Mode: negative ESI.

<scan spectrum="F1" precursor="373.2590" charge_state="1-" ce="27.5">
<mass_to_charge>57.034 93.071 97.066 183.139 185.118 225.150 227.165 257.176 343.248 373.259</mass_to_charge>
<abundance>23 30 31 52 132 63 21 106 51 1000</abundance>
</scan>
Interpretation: C20H37O6-; most likely C20H38O6 as [M-H]-. No structure assigned. (p = 0.93).
Peaks:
- 373.259 = C20H37O6- (precursor)
- 343.248 = C19H35O5-
- 257.176 = C14H25O4-
- 227.165 = C13H23O3-
- 225.150 = C13H21O3-
- 185.118 = C10H17O3-
- 183.139 = C11H19O2-
- 97.066 = C6H9O-
- 93.071 = C7H9-
- 57.034 = C3H5O-

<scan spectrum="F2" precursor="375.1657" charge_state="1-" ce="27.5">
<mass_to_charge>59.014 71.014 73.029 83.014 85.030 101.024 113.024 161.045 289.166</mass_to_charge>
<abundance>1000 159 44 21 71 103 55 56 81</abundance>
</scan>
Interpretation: Composition C17H27O9-; not identified further. (p = 1.00).
Peaks:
- 289.166 = C14H25O6-
- 161.045 = C6H9O5-
- 113.024 = C5H5O3-
- 101.024 = C4H5O3-
- 85.030 = C4H5O2-
- 73.029 = C3H5O2-
- 71.014 = C3H3O2-
- 59.014 = C2H3O2-

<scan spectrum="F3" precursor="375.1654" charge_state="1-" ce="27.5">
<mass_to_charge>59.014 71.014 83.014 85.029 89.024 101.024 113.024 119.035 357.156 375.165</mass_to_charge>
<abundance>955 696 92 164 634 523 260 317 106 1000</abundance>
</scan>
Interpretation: C17H27O9-; most likely C17H28O9 as [M-H]-. No structure assigned. (p = 0.99).
Peaks:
- 375.165 = C17H27O9- (precursor)
- 357.156 = C17H25O8-
- 119.035 = C4H7O4-
- 113.024 = C5H5O3-
- 101.024 = C4H5O3-
- 89.024 = C3H5O3-
- 85.029 = C4H5O2-
- 83.014 = C4H3O2-
- 71.014 = C3H3O2-
- 59.014 = C2H3O2-

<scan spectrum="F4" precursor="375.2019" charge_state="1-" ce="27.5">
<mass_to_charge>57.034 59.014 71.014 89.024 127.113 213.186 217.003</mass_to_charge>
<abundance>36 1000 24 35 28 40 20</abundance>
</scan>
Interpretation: Composition C18H31O8-; not identified further. (p = 1.00).
Peaks:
- 213.186 = C13H25O2-
- 59.014 = C2H3O2-

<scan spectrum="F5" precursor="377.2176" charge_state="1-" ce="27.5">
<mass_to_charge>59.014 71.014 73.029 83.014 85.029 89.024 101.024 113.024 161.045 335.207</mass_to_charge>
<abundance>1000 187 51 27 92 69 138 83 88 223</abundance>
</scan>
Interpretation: C18H33O8-; most likely C18H34O8 as [M-H]-. No structure assigned. Class: Fatty Acyls. (p = 0.97).
Peaks:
- 335.207 = C16H31O7-
- 161.045 = C6H9O5-
- 113.024 = C5H5O3-
- 101.024 = C4H5O3-
- 89.024 = C3H5O3-
- 85.029 = C4H5O2-
- 73.029 = C3H5O2-
- 71.014 = C3H3O2-
- 59.014 = C2H3O2-

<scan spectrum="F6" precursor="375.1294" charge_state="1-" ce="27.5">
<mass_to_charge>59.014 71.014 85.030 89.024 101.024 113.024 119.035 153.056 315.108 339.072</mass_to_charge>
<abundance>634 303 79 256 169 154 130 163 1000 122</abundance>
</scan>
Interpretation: Composition C16H23O10-; not identified further. (p = 0.99).
Peaks:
- 315.108 = C14H19O8-
- 153.056 = C8H9O3-
- 119.035 = C4H7O4-
- 113.024 = C5H5O3-
- 101.024 = C4H5O3-
- 89.024 = C3H5O3-
- 85.030 = C4H5O2-
- 71.014 = C3H3O2-
- 59.014 = C2H3O2-

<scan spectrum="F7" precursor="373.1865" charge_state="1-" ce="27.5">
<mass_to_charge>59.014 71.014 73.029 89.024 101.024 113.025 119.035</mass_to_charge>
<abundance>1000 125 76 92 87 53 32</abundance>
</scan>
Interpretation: C18H29O8-; most likely C18H30O8 as [M-H]-. No structure assigned. (p = 0.96).
Peaks:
- 113.025 = C5H5O3-
- 101.024 = C4H5O3-
- 89.024 = C3H5O3-
- 73.029 = C3H5O2-
- 71.014 = C3H3O2-
- 59.014 = C2H3O2-

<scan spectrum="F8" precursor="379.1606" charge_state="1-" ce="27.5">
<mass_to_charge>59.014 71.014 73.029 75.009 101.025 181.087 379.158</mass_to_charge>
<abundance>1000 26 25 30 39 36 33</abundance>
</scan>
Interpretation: Ion formula probably C16H27O10-. (p = 0.83).
Peaks:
- 379.158 = C16H27O10- (precursor)
- 59.014 = C2H3O2-

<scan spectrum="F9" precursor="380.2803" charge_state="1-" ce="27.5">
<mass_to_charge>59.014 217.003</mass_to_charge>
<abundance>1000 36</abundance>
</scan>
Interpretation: Composition C22H38NO4-; not identified further. (p = 0.98).
Peaks:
- 59.014 = C2H3O2-

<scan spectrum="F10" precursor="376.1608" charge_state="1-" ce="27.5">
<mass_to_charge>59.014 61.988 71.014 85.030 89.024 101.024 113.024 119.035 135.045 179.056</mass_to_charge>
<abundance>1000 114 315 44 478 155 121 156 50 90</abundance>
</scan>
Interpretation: Composition C16H26NO9-; not identified further. (p = 0.94).
Peaks:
- 179.056 = C6H11O6-
- 135.045 = C8H7O2-
- 119.035 = C4H7O4-
- 113.024 = C5H5O3-
- 101.024 = C4H5O3-
- 89.024 = C3H5O3-
- 85.030 = C4H5O2-
- 71.014 = C3H3O2-
- 59.014 = C2H3O2-

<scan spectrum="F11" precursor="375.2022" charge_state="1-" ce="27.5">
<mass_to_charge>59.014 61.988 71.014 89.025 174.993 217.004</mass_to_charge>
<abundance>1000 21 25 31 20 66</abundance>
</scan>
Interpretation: Composition C18H31O8-; not identified further. (p = 1.00).
Peaks:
- 59.014 = C2H3O2-

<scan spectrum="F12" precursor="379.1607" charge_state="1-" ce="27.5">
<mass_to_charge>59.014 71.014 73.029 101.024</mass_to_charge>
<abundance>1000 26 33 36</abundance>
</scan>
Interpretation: Ion formula probably C16H27O10-. (p = 0.83).
Peaks:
- 59.014 = C2H3O2-

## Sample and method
Species named by the depositors: Erythrina variegata
Instrument: Q Exactive
Data set: Reference metabolome of Erythrina variegata, several tissues, redundant spectra removed
